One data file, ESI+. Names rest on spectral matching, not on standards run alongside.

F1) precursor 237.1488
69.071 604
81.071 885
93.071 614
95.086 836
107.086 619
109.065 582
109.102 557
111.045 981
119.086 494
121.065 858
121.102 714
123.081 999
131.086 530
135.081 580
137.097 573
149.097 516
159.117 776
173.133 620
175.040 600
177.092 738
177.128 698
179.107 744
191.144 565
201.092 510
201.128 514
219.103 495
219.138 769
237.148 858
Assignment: Unknown. Elutes at 13.7 min.

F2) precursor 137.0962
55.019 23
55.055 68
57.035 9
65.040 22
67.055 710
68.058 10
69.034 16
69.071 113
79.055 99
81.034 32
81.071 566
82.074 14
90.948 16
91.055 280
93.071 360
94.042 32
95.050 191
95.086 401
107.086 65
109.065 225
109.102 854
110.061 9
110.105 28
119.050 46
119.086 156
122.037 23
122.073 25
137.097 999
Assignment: Ion formula C9H13O+; adduct and structure open. Estimated probability 1.00. Elutes at 13.7 min.
Peak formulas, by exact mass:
- 137.097 = C9H13O+ precursor
- 119.086 = C9H11+ (H2O lost)
- 109.102 = C8H13+ (CO lost)
- 109.065 = C7H9O+ (C2H4 lost)
- 107.086 = C8H11+ (CH2O lost)
- 95.086 = C7H11+ (C2H2O lost)
- 95.050 = C6H7O+ (C3H6 lost)
- 93.071 = C7H9+ (C2H4O lost)
- 91.055 = C7H7+ (C2H6O lost)
- 81.071 = C6H9+ (C3H4O lost)
- 79.055 = C6H7+ (C3H6O lost)
- 69.071 = C5H9+ (C4H4O lost)
- 67.055 = C5H7+ (C4H6O lost)
- 55.055 = C4H7+ (C5H6O lost)

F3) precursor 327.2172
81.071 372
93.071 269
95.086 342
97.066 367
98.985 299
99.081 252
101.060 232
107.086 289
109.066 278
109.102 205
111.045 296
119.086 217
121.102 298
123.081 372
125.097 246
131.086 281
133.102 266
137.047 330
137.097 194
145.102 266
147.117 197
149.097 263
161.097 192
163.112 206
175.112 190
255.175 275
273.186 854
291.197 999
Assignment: Likely formula C18H30O5 ([M+H]+, ion C18H31O5+). Estimated probability 0.80. Elutes at 13.7 min.
Peak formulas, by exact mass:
- 291.197 = C18H27O3+ (2 H2O lost)
- 273.186 = C18H25O2+ (3 H2O lost)
- 255.175 = C18H23O+ (H8O4 lost)
- 175.112 = C12H15O+
- 163.112 = C11H15O+
- 161.097 = C11H13O+
- 149.097 = C10H13O+
- 147.117 = C11H15+
- 145.102 = C11H13+
- 137.097 = C9H13O+
- 133.102 = C10H13+
- 131.086 = C10H11+
- 125.097 = C8H13O+
- 123.081 = C8H11O+
- 121.102 = C9H13+
- 119.086 = C9H11+
- 111.045 = C6H7O2+
- 109.102 = C8H13+
- 109.066 = C7H9O+
- 107.086 = C8H11+
- 101.060 = C5H9O2+
- 99.081 = C6H11O+
- 97.066 = C6H9O+
- 95.086 = C7H11+
- 93.071 = C7H9+
- 81.071 = C6H9+

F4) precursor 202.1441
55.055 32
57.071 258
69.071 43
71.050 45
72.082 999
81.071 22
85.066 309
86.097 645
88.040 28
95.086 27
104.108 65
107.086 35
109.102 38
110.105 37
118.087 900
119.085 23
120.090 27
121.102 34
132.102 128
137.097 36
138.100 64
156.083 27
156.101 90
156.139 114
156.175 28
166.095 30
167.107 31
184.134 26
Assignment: Likely formula C10H19NO3 ([M+H]+, ion C10H20NO3+). Estimated probability 0.97. Elutes at 13.6 min.
Peak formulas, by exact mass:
- 156.139 = C9H18NO+ (CH2O2 lost)
- 132.102 = C6H14NO2+ (C4H6O lost)
- 118.087 = C5H12NO2+ (C5H8O lost)
- 104.108 = C5H14NO+ (C5H6O2 lost)
- 86.097 = C5H12N+
- 85.066 = C5H9O+
- 72.082 = C4H10N+
- 71.050 = C4H7O+
- 69.071 = C5H9+
- 57.071 = C4H9+

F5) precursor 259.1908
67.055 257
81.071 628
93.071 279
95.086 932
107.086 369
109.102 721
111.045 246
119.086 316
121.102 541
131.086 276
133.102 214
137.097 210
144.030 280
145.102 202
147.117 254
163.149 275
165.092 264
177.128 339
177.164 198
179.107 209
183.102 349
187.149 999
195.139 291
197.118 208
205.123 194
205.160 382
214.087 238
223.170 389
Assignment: Likely formula C14H26O4 ([M+H]+, ion C14H27O4+). Estimated probability 0.92. Elutes at 13.7 min.
Peak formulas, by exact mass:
- 223.170 = C14H23O2+ (2 H2O lost)
- 205.160 = C14H21O+ (3 H2O lost)
- 197.118 = C11H17O3+ (C3H10O lost)
- 195.139 = C12H19O2+ (C2H8O2 lost)
- 187.149 = C14H19+ (H8O4 lost)
- 179.107 = C11H15O2+ (C3H12O2 lost)
- 177.164 = C13H21+ (CH6O4 lost)
- 177.128 = C12H17O+ (C2H10O3 lost)
- 163.149 = C12H19+ (C2H8O4 lost)
- 147.117 = C11H15+
- 145.102 = C11H13+
- 137.097 = C9H13O+
- 133.102 = C10H13+
- 131.086 = C10H11+
- 121.102 = C9H13+
- 119.086 = C9H11+
- 111.045 = C6H7O2+
- 109.102 = C8H13+
- 107.086 = C8H11+
- 95.086 = C7H11+
- 93.071 = C7H9+
- 81.071 = C6H9+
- 67.055 = C5H7+

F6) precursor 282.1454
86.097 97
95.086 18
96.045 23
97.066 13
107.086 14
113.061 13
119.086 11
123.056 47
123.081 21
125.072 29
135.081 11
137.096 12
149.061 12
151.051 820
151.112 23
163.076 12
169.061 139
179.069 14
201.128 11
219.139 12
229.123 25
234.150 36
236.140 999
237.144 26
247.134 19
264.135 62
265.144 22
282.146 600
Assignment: Likely formula C13H19N3O4 ([M+H]+, ion C13H20N3O4+). Likely class: Carboxylic acids and derivatives. Estimated probability 0.97. Elutes at 13.6 min.
Structure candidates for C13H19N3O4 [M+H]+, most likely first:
- 0.12 CCC(C)C(NC(=O)c1cc(N)cc(N)c1O)C(=O)O (in silico)
- 0.88 something else
Peak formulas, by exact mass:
- 282.146 = C13H20N3O4+ precursor
- 264.135 = C13H18N3O3+ (H2O lost)
- 236.140 = C12H18N3O2+ (CH2O2 lost)
- 169.061 = C7H9N2O3+
- 151.051 = C7H7N2O2+
- 123.056 = C6H7N2O+
- 86.097 = C5H12N+

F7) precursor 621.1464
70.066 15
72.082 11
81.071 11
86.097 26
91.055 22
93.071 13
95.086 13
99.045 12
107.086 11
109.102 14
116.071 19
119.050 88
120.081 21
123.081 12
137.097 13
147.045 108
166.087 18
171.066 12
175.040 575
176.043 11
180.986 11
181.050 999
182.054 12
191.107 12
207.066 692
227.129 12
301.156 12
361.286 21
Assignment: No annotation. Elutes at 13.6 min.

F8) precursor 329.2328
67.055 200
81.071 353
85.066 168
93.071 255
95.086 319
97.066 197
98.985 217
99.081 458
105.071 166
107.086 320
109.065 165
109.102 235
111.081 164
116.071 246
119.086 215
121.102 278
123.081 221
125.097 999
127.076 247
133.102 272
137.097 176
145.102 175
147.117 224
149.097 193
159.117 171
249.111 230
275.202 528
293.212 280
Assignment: Ion formula C18H33O5+; adduct and structure open. Estimated probability 1.00. Elutes at 13.7 min.
Peak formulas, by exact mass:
- 293.212 = C18H29O3+ (2 H2O lost)
- 275.202 = C18H27O2+ (3 H2O lost)
- 159.117 = C12H15+
- 149.097 = C10H13O+
- 147.117 = C11H15+
- 145.102 = C11H13+
- 137.097 = C9H13O+
- 133.102 = C10H13+
- 127.076 = C7H11O2+
- 125.097 = C8H13O+
- 123.081 = C8H11O+
- 121.102 = C9H13+
- 119.086 = C9H11+
- 111.081 = C7H11O+
- 109.102 = C8H13+
- 109.065 = C7H9O+
- 107.086 = C8H11+
- 105.071 = C8H9+
- 99.081 = C6H11O+
- 97.066 = C6H9O+
- 95.086 = C7H11+
- 93.071 = C7H9+
- 85.066 = C5H9O+
- 81.071 = C6H9+
- 67.055 = C5H7+

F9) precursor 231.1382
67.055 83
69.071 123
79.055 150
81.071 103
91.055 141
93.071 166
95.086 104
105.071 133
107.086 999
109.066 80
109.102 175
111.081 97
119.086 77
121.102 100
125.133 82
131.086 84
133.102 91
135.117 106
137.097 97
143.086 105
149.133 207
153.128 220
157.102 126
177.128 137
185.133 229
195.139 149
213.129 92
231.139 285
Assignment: Ion formula C15H19O2+; adduct and structure open. Estimated probability 1.00. Elutes at 13.7 min.
Peak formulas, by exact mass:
- 231.139 = C15H19O2+ precursor
- 213.129 = C15H17O+ (H2O lost)
- 185.133 = C14H17+ (CH2O2 lost)
- 177.128 = C12H17O+ (C3H2O lost)
- 157.102 = C12H13+ (C3H6O2 lost)
- 149.133 = C11H17+ (C4H2O2 lost)
- 143.086 = C11H11+ (C4H8O2 lost)
- 137.097 = C9H13O+ (C6H6O lost)
- 135.117 = C10H15+ (C5H4O2 lost)
- 133.102 = C10H13+ (C5H6O2 lost)
- 131.086 = C10H11+
- 121.102 = C9H13+
- 119.086 = C9H11+
- 111.081 = C7H11O+
- 109.102 = C8H13+
- 109.066 = C7H9O+
- 107.086 = C8H11+
- 105.071 = C8H9+
- 95.086 = C7H11+
- 93.071 = C7H9+
- 91.055 = C7H7+
- 81.071 = C6H9+
- 79.055 = C6H7+
- 69.071 = C5H9+
- 67.055 = C5H7+

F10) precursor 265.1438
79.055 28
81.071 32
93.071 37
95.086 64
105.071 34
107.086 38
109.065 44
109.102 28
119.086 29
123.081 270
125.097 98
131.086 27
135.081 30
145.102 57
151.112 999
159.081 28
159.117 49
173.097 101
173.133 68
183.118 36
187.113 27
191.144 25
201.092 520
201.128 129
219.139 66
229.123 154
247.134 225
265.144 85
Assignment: Ion formula C15H21O4+; adduct and structure open. Estimated probability 1.00. Elutes at 13.6 min.
Peak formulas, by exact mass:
- 265.144 = C15H21O4+ precursor
- 247.134 = C15H19O3+ (H2O lost)
- 229.123 = C15H17O2+ (2 H2O lost)
- 219.139 = C14H19O2+ (CH2O2 lost)
- 201.128 = C14H17O+ (CH2O2 + H2O lost)
- 201.092 = C13H13O2+ (C2H8O2 lost)
- 173.133 = C13H17+ (C2H4O4 lost)
- 173.097 = C12H13O+ (C3H8O3 lost)
- 159.117 = C12H15+
- 151.112 = C10H15O+
- 145.102 = C11H13+
- 125.097 = C8H13O+
- 123.081 = C8H11O+
- 109.065 = C7H9O+
- 95.086 = C7H11+

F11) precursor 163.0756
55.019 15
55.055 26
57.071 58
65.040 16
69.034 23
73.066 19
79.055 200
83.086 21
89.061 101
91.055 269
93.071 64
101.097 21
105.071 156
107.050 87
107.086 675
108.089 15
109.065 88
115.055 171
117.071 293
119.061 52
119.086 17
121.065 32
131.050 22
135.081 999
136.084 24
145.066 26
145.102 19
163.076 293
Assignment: Ion formula C10H11O2+; adduct and structure open. Estimated probability 1.00. Elutes at 13.6 min.
Peak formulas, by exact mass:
- 163.076 = C10H11O2+ precursor
- 135.081 = C9H11O+ (CO lost)
- 117.071 = C9H9+ (CH2O2 lost)
- 115.055 = C9H7+ (CH4O2 lost)
- 109.065 = C7H9O+ (C3H2O lost)
- 107.086 = C8H11+ (C2O2 lost)
- 107.050 = C7H7O+ (C3H4O lost)
- 105.071 = C8H9+ (C2H2O2 lost)
- 93.071 = C7H9+ (C3H2O2 lost)
- 91.055 = C7H7+ (C3H4O2 lost)
- 79.055 = C6H7+ (C4H4O2 lost)

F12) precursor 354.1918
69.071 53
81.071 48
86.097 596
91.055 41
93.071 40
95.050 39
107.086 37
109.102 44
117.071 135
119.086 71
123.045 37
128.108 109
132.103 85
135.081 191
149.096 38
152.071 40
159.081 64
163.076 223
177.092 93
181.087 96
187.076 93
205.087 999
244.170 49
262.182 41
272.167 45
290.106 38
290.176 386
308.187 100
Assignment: Ion formula C18H28NO6+; adduct and structure open. Estimated probability 1.00. Elutes at 13.6 min.
Peak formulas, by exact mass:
- 308.187 = C17H26NO4+ (CH2O2 lost)
- 290.176 = C17H24NO3+ (CH2O2 + H2O lost)
- 272.167 = C17H22NO2+ (CH6O4 lost)
- 262.182 = C16H24NO2+ (C2H4O4 lost)
- 244.170 = C16H22NO+
- 205.087 = C12H13O3+
- 187.076 = C12H11O2+
- 181.087 = C10H13O3+
- 177.092 = C11H13O2+
- 163.076 = C10H11O2+
- 159.081 = C11H11O+
- 135.081 = C9H11O+
- 132.103 = C6H14NO2+
- 128.108 = C7H14NO+
- 119.086 = C9H11+
- 117.071 = C9H9+
- 109.102 = C8H13+
- 93.071 = C7H9+
- 91.055 = C7H7+
- 86.097 = C5H12N+
- 81.071 = C6H9+
- 69.071 = C5H9+

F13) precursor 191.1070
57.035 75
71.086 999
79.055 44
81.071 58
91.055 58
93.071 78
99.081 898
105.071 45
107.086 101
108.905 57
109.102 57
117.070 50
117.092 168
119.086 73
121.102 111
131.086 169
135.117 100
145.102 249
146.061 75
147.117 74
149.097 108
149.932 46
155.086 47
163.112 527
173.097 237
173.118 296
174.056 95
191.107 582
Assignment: Ion formula C12H15O2+; adduct and structure open. Estimated probability 0.99. Elutes at 13.6 min.
Peak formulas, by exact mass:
- 191.107 = C12H15O2+ precursor
- 173.097 = C12H13O+ (H2O lost)
- 163.112 = C11H15O+ (CO lost)
- 155.086 = C12H11+ (2 H2O lost)
- 149.097 = C10H13O+ (C2H2O lost)
- 147.117 = C11H15+ (CO2 lost)
- 145.102 = C11H13+ (CH2O2 lost)
- 135.117 = C10H15+ (C2O2 lost)
- 131.086 = C10H11+ (C2H4O2 lost)
- 121.102 = C9H13+ (C3H2O2 lost)
- 119.086 = C9H11+ (C3H4O2 lost)
- 117.070 = C9H9+ (C3H6O2 lost)
- 109.102 = C8H13+ (C4H2O2 lost)
- 107.086 = C8H11+ (C4H4O2 lost)
- 105.071 = C8H9+ (C4H6O2 lost)
- 99.081 = C6H11O+ (C6H4O lost)
- 93.071 = C7H9+ (C5H6O2 lost)
- 91.055 = C7H7+
- 81.071 = C6H9+
- 79.055 = C6H7+
- 71.086 = C5H11+
- 57.035 = C3H5O+

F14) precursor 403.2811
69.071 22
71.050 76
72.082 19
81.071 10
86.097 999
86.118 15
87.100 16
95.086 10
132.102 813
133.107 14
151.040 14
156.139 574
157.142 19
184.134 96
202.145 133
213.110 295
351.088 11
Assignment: Ion formula C20H39N2O6+; adduct and structure open. Likely class: Carboxylic acids and derivatives. Estimated probability 0.99. Elutes at 13.7 min.
Structure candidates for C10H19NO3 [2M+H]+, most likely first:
- 0.21 C4:0 N-Acyl Leucine, CCCC(=O)NC(CC(C)C)C(=O)O
- 0.14 N-butyryl-isoleucine, CCCC(=O)NC(C(=O)O)C(C)CC
- 0.06 2-(butanoylamino)hexanoic acid, CCCCC(NC(=O)CCC)C(=O)O
- 0.59 something else
Peak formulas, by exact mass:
- 202.145 = C10H20NO3+
- 184.134 = C10H18NO2+
- 156.139 = C9H18NO+
- 132.102 = C6H14NO2+
- 86.097 = C5H12N+
- 71.050 = C4H7O+

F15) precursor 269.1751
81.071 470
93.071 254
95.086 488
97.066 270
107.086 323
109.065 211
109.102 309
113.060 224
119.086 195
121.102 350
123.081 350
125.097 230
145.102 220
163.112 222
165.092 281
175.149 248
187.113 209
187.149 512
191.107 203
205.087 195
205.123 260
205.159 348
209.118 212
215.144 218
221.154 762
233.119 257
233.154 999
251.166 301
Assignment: Level 4: C15H24O4 | [M+H]+. Elutes at 13.7 min.
Peak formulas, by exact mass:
- 251.166 = C15H23O3+ (H2O lost)
- 233.154 = C15H21O2+ (2 H2O lost)
- 221.154 = C14H21O2+ (CH4O2 lost)
- 215.144 = C15H19O+ (3 H2O lost)
- 209.118 = C12H17O3+ (C3H8O lost)
- 205.159 = C14H21O+ (CH2O2 + H2O lost)
- 205.123 = C13H17O2+ (C2H8O2 lost)
- 191.107 = C12H15O2+ (C3H10O2 lost)
- 187.149 = C14H19+ (CH6O4 lost)
- 187.113 = C13H15O+ (C2H10O3 lost)
- 175.149 = C13H19+ (C2H6O4 lost)
- 165.092 = C10H13O2+
- 163.112 = C11H15O+
- 145.102 = C11H13+
- 125.097 = C8H13O+
- 123.081 = C8H11O+
- 121.102 = C9H13+
- 119.086 = C9H11+
- 113.060 = C6H9O2+
- 109.102 = C8H13+
- 109.065 = C7H9O+
- 107.086 = C8H11+
- 97.066 = C6H9O+
- 95.086 = C7H11+
- 93.071 = C7H9+
- 81.071 = C6H9+

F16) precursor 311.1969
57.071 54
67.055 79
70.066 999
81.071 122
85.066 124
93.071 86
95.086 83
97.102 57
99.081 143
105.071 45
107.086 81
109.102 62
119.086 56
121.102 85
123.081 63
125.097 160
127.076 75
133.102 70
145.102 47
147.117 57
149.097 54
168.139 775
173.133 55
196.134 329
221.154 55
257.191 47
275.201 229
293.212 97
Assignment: Likely formula C16H26N2O4 ([M+H]+, ion C16H27N2O4+). Likely class: Carboxylic acids and derivatives. Estimated probability 0.94. Elutes at 13.7 min.
Structure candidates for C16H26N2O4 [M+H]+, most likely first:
- 0.16 CCCCCC(=O)N1CCCC1C(=O)N1CCCC1C(=O)O (in silico)
- 0.84 something else
Peak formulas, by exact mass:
- 221.154 = C14H21O2+ (C2H6N2O2 lost)
- 196.134 = C11H18NO2+
- 173.133 = C13H17+
- 168.139 = C10H18NO+
- 149.097 = C10H13O+
- 147.117 = C11H15+
- 145.102 = C11H13+
- 133.102 = C10H13+
- 127.076 = C7H11O2+
- 125.097 = C8H13O+
- 123.081 = C8H11O+
- 121.102 = C9H13+
- 119.086 = C9H11+
- 109.102 = C8H13+
- 107.086 = C8H11+
- 105.071 = C8H9+
- 99.081 = C6H11O+
- 97.102 = C7H13+
- 95.086 = C7H11+
- 93.071 = C7H9+
- 85.066 = C5H9O+
- 81.071 = C6H9+
- 70.066 = C4H8N+
- 67.055 = C5H7+
- 57.071 = C4H9+

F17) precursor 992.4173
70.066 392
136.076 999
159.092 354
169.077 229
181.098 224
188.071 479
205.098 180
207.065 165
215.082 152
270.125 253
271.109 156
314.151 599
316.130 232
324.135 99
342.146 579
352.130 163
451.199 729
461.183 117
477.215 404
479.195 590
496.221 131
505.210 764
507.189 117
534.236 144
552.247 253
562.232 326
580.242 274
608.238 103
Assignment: Level 3: C50H57N9O13 | [M+H]+ | Legumenin or isomer | c1c2c3ccccc3n1C1NC(=O)C(Cc3ccc(O)cc3)NC(=O)C3CCCN3C(=O)C3CC(Oc4ccc(cc4)CC(NC(=O)C(C(C)C)NC1=O)C(=O)NC(C(C)O)C(=O)NC(C(=O)O)C2)C(=O)N3. Elutes at 13.6 min.
Peak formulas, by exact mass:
- 342.146 = C18H20N3O4+
- 316.130 = C16H18N3O4+
- 314.151 = C17H20N3O3+
- 270.125 = C15H16N3O2+
- 205.098 = C11H13N2O2+
- 188.071 = C11H10NO2+
- 181.098 = C9H13N2O2+
- 169.077 = C11H9N2+
- 159.092 = C10H11N2+
- 136.076 = C8H10NO+
- 70.066 = C4H8N+

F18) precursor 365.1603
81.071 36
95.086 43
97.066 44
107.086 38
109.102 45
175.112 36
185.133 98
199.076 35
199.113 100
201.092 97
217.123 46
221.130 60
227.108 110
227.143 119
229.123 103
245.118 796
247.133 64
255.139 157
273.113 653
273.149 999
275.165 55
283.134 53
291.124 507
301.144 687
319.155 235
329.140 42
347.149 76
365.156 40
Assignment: Likely formula C19H24O7 ([M+H]+, ion C19H25O7+). Estimated probability 0.87. Elutes at 13.6 min.
Peak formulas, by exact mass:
- 329.140 = C19H21O5+ (2 H2O lost)
- 319.155 = C18H23O5+ (CH2O2 lost)
- 301.144 = C18H21O4+ (CH2O2 + H2O lost)
- 291.124 = C16H19O5+ (C3H6O2 lost)
- 283.134 = C18H19O3+ (CH6O4 lost)
- 275.165 = C17H23O3+ (C2H2O4 lost)
- 273.149 = C17H21O3+ (C2H4O4 lost)
- 273.113 = C16H17O4+ (C3H8O3 lost)
- 255.139 = C17H19O2+
- 245.118 = C15H17O3+
- 229.123 = C15H17O2+
- 227.108 = C15H15O2+
- 217.123 = C14H17O2+
- 201.092 = C13H13O2+
- 199.113 = C14H15O+
- 185.133 = C14H17+
- 109.102 = C8H13+
- 97.066 = C6H9O+
- 95.086 = C7H11+

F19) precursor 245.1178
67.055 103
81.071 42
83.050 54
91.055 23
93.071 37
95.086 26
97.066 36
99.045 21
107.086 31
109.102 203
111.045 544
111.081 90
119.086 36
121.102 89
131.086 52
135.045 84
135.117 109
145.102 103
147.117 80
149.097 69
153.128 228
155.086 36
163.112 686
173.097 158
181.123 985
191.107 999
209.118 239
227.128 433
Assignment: Ion formula C15H17O3+; adduct and structure open. Estimated probability 0.98. Possibly an in-source product of F18. Elutes at 13.6 min.
Peak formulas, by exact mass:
- 191.107 = C12H15O2+ (C3H2O lost)
- 173.097 = C12H13O+ (C3H4O2 lost)
- 163.112 = C11H15O+ (C4H2O2 lost)
- 149.097 = C10H13O+ (C5H4O2 lost)
- 147.117 = C11H15+ (C4H2O3 lost)
- 145.102 = C11H13+
- 135.045 = C8H7O2+
- 131.086 = C10H11+
- 121.102 = C9H13+
- 111.081 = C7H11O+
- 111.045 = C6H7O2+
- 109.102 = C8H13+
- 83.050 = C5H7O+
- 81.071 = C6H9+
- 67.055 = C5H7+

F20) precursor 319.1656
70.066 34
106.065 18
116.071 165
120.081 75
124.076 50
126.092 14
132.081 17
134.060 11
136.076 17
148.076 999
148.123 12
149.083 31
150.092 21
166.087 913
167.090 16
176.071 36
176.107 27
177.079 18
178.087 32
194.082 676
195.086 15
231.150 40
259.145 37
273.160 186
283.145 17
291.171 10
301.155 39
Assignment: Likely formula C17H22N2O4 ([M+H]+, ion C17H23N2O4+). Estimated probability 0.86. Elutes at 13.6 min.
Peak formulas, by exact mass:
- 273.160 = C16H21N2O2+ (CH2O2 lost)
- 231.150 = C14H19N2O+ (C3H4O3 lost)
- 194.082 = C10H12NO3+
- 166.087 = C9H12NO2+
- 148.076 = C9H10NO+
- 124.076 = C7H10NO+
- 120.081 = C8H10N+
- 116.071 = C5H10NO2+

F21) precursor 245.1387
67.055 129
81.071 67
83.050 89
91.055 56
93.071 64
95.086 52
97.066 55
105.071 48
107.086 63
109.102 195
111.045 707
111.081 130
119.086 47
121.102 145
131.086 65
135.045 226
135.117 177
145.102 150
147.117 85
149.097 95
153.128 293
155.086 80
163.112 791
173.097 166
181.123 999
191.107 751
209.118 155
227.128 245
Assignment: Likely formula C12H20O5 ([M+H]+, ion C12H21O5+). Estimated probability 0.97. Elutes at 13.6 min.
Structure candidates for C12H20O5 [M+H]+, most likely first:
- 0.18 4-Oxododecanedioic acid, O=C(O)CCCCCCCC(=O)CCC(=O)O
- 0.82 something else
Peak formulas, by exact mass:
- 227.128 = C12H19O4+ (H2O lost)
- 209.118 = C12H17O3+ (2 H2O lost)
- 191.107 = C12H15O2+ (3 H2O lost)
- 181.123 = C11H17O2+ (CH2O2 + H2O lost)
- 173.097 = C12H13O+ (H8O4 lost)
- 163.112 = C11H15O+ (CH6O4 lost)
- 155.086 = C12H11+ (H10O5 lost)
- 153.128 = C10H17O+ (C2H4O4 lost)
- 149.097 = C10H13O+ (C2H8O4 lost)
- 147.117 = C11H15+ (CH6O5 lost)
- 145.102 = C11H13+
- 135.117 = C10H15+
- 131.086 = C10H11+
- 121.102 = C9H13+
- 119.086 = C9H11+
- 111.081 = C7H11O+
- 111.045 = C6H7O2+
- 109.102 = C8H13+
- 107.086 = C8H11+
- 105.071 = C8H9+
- 97.066 = C6H9O+
- 95.086 = C7H11+
- 93.071 = C7H9+
- 91.055 = C7H7+
- 83.050 = C5H7O+
- 81.071 = C6H9+
- 67.055 = C5H7+

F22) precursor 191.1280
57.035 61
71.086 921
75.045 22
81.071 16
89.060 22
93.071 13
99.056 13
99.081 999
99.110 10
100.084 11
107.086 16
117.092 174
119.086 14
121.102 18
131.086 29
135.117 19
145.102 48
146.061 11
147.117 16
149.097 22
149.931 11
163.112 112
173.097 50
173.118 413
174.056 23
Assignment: Likely formula C9H18O4 ([M+H]+, ion C9H19O4+). Estimated probability 0.98. Elutes at 13.6 min.
Structure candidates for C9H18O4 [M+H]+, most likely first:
- 0.49 [(2R)-2,3-dihydroxypropyl] hexanoate, CCCCCC(=O)OCC(O)CO
- 0.51 something else
Peak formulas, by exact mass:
- 173.118 = C9H17O3+ (H2O lost)
- 117.092 = C6H13O2+ (C3H6O2 lost)
- 99.081 = C6H11O+ (C3H8O3 lost)
- 71.086 = C5H11+
- 57.035 = C3H5O+

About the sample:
Source: Mus musculus
Mass spectrometer: Q-Exactive
Study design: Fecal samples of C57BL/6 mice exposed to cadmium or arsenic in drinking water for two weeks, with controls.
Material: feces
Medium: drinking water
Strain: C57BL/6
Method: nanoLC Q-Exactive positive DDA
Time: 2 weeks exposure
Data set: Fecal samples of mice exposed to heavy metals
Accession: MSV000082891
